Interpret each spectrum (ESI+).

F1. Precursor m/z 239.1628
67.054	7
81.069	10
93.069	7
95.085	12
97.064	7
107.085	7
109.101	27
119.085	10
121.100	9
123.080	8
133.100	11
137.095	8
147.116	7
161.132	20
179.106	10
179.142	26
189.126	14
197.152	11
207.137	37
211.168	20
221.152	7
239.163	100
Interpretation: The ion is C14H23O3+. Elutes at 487 s.

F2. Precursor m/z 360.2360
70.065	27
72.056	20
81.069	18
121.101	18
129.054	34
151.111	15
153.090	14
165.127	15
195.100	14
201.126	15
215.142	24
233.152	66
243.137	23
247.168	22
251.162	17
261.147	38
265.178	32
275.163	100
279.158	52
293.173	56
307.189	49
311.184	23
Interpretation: The ion is C18H34NO6+. Elutes at 487 s.

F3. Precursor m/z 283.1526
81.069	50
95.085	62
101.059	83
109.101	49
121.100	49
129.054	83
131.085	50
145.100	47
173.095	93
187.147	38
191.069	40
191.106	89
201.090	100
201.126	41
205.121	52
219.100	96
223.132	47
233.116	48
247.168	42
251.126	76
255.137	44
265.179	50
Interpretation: The ion is C15H23O5+. Elutes at 488 s.

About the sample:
Listed for the study as a whole: environmental samples, Synechococcus
Acquired on: Q Exactive Plus
Preparation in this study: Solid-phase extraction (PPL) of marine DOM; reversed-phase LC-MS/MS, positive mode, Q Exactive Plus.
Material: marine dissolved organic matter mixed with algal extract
Method: positive mode MS2, Q Exactive Plus
Data set: DOM Inter-Laboratory-LCMS-2021-Lab030
Repository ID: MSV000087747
